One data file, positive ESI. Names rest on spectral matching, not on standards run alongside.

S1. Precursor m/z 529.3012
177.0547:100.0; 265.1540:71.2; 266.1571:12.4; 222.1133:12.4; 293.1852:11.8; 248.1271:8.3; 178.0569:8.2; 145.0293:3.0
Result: Composition C28H41N4O6+; not identified further. Class: Cinnamic acids and derivatives. (p = 0.99). Retention time: 2.0 min.
Peak assignments: 293.1852 = C16H25N2O3+ | 265.1540 = C14H21N2O3+ | 222.1133 = C12H16NO3+ | 177.0547 = C10H9O3+

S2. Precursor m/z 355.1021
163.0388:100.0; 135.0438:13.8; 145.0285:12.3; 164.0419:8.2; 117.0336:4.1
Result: [M+H]+ of Chlorogenic Acid (C16H18O9); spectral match. OC1(C(=O)O)CC(O)C(O)C(OC(=O)C=Cc2ccc(O)c(O)c2)C1 The spectrum does not separate it from Cryptochlorogenic acid (O=C(C=Cc1ccc(O)c(O)c1)OC1C(O)CC(O)(C(=O)O)CC1O). (Organic oxygen compounds > Organooxygen compounds). Retention time: 2.0 min.
Peak assignments: 163.0388 = C9H7O3+ | 145.0285 = C9H5O2+ | 135.0438 = C8H7O2+ | 117.0336 = C8H5O+

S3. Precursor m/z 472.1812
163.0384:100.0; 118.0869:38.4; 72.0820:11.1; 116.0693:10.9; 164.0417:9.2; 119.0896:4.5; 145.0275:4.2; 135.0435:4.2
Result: Composition C21H30NO11+; not identified further. (p = 0.94). Retention time: 2.1 min.
Peak assignments: 163.0384 = C9H7O3+ | 145.0275 = C9H5O2+ | 135.0435 = C8H7O2+ | 118.0869 = C5H12NO2+

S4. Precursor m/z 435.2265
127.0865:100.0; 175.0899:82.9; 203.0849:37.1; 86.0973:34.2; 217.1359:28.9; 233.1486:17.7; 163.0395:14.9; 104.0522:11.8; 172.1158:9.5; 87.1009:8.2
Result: Ion C18H35N4O6S+, likely [M+H]+ of C18H34N4O6S; structure open. Class: Polypeptides. (p = 0.96). Retention time: 2.2 min.
Peak assignments: 233.1486 = C10H21N2O4+ | 217.1359 = C10H21N2OS+ | 175.0899 = C7H15N2OS+ | 172.1158 = C9H18NS+ | 163.0395 = C9H7O3+ | 127.0865 = C6H11N2O+ | 104.0522 = C4H10NS+ | 86.0973 = C5H12N+
Structure candidates for C18H34N4O6S [M+H]+, most likely first: CSCCC(NC(=O)C(C)N)C(=O)NC(CC(C)C)C(=O)NC(C(=O)O)C(C)O (in silico): 0.09 | CCC(C)C(NC(=O)C(CCSC)NC(=O)C(C)N)C(=O)NC(C(=O)O)C(C)O (in silico): 0.04 | something else: 0.87

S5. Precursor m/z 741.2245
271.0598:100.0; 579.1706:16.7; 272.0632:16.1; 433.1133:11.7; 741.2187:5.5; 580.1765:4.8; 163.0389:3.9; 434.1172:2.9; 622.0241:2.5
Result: Composition C33H41O19+; not identified further. Class: Flavonoids. (p = 1.00). Retention time: 2.2 min.
Peak assignments: 741.2187 = C33H41O19+ precursor | 579.1706 = C27H31O14+ | 433.1133 = C21H21O10+ | 271.0598 = C15H11O5+
Structure candidates, most likely first: Pelargonidin 3-robinobioside-5-glucoside, CC1OC(OCC2OC(Oc3cc4c(OC5OC(CO)C(O)C(O)C5O)cc(O)cc4[o+]c3-c3ccc(O)cc3)C(O)C(O)C2O)C(O)C(O)C1O as [M]+: 0.15 | CC1OC(OC2C(Oc3cc(O)c4c(=O)cc(-c5ccc(OC6OC(CO)C(O)C(O)C6O)cc5)oc4c3)OC(CO)C(O)C2O)C(O)C(O)C1O as [M+H]+: 0.06 | CC1OC(OCC2OC(Oc3cc4c(O)cc(OC5OC(CO)C(O)C(O)C5O)cc4[o+]c3-c3ccc(O)cc3)C(O)C(O)C2O)C(O)C(O)C1O as [M]+: 0.03 | something else: 0.76

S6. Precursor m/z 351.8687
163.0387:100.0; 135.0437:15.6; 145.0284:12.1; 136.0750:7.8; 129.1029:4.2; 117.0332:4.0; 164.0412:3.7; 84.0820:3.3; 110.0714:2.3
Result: No annotation. Retention time: 2.3 min.

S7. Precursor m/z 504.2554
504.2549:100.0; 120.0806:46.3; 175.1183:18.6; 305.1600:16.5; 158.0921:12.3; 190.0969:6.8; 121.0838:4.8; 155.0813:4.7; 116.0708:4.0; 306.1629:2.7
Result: Ion C23H34N7O6+, likely [M+H]+ of C23H33N7O6; structure open. (p = 0.94). Retention time: 2.3 min.
Peak assignments: 504.2549 = C23H34N7O6+ precursor | 305.1600 = C15H21N4O3+ | 190.0969 = C10H12N3O+ | 175.1183 = C6H15N4O2+ | 158.0921 = C6H12N3O2+ | 155.0813 = C7H11N2O2+ | 116.0708 = C5H10NO2+
Structure candidates for C23H33N7O6 [M+H]+, most likely first: CC(NC(=O)C1CCC(=O)N1)C(=O)NC(Cc1ccccc1)C(=O)NC(CCCNC(=N)N)C(=O)O (in silico): 0.22 | something else: 0.78

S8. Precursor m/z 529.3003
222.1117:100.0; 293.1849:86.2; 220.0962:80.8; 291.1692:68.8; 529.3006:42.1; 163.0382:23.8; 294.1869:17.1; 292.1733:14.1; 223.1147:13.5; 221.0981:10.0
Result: Ion C28H41N4O6+, likely [M+H]+ of C28H40N4O6; structure open. Class: Phenols. (p = 1.00). Retention time: 2.3 min.
Peak assignments: 529.3006 = C28H41N4O6+ precursor | 293.1849 = C16H25N2O3+ | 291.1692 = C16H23N2O3+ | 222.1117 = C12H16NO3+ | 220.0962 = C12H14NO3+ | 163.0382 = C9H7O3+

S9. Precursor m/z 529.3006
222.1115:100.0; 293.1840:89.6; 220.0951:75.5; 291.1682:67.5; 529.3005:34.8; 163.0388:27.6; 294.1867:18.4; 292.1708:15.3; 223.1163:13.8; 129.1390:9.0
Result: Ion C28H41N4O6+, likely [M+H]+ of C28H40N4O6; structure open. Class: Phenols. (p = 0.96). Retention time: 2.3 min.
Peak assignments: 529.3005 = C28H41N4O6+ precursor | 163.0388 = C9H7O3+ | 129.1390 = C7H17N2+

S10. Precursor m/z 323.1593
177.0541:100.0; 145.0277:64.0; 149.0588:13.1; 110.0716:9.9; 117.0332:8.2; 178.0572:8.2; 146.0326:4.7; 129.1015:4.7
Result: Ion C16H23N2O5+, likely [M+H]+ of C16H22N2O5; structure open. Class: Cinnamic acids and derivatives. (p = 0.98). Retention time: 2.4 min.
Peak assignments: 177.0541 = C10H9O3+ | 149.0588 = C9H9O2+ | 145.0277 = C9H5O2+ | 117.0332 = C8H5O+
Structure candidates for C16H22N2O5 [M+H]+, most likely first: Feruloyl lysine, COc1cc(C=CC(=O)NCCCCC(N)C(=O)O)ccc1O (in silico): 0.12 | COc1cc(C=CC(=O)NC(CCCCN)C(=O)O)ccc1O (in silico): 0.03 | something else: 0.85

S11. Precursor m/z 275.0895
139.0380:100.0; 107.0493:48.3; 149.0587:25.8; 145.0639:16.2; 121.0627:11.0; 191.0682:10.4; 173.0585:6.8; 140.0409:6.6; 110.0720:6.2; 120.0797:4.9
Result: [M+H]+, C15H14O5, Oc1ccc(C2Oc3cc(O)cc(O)c3CC2O)cc1, Afzelechin [level 2]. Compound class: Flavonoids. Retention time: 2.5 min.
Peak assignments: 145.0639 = C10H9O+ | 107.0493 = C7H7O+ hydroxybenzyl

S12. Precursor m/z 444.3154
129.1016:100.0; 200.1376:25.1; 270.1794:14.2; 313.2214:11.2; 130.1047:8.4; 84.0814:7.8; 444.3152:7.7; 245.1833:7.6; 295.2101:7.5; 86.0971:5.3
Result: Ion C21H42N5O5+, likely [M+H]+ of C21H41N5O5; structure open. Class: Polypeptides. (p = 0.98). Retention time: 2.5 min.
Peak assignments: 444.3152 = C21H42N5O5+ precursor | 86.0971 = C5H12N+ | 84.0814 = C5H10N+

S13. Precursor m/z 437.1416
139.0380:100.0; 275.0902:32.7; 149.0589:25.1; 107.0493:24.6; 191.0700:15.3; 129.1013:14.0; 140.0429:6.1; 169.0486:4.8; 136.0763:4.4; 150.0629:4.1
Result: Level 2: C21H24O10 | [M+H]+ | OCC1OC(Oc2cc(O)c3c(c2)OC(c2ccc(O)cc2)C(O)C3)C(O)C(O)C1O A positional isomer or stereoisomer could give the same spectrum. Class: Phenylpropanoids and polyketides > Flavonoids. Retention time: 2.5 min.
Peak assignments: 275.0902 = C15H15O5+ | 191.0700 = C11H11O3+ | 149.0589 = C9H9O2+ | 107.0493 = C7H7O+

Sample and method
Sample origin: Solanum tuberosum
MS platform: maXis
Study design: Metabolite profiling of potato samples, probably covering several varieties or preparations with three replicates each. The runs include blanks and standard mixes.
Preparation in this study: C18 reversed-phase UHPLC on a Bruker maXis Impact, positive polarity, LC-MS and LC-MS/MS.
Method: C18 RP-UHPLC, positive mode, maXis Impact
Project: Food potato 2018
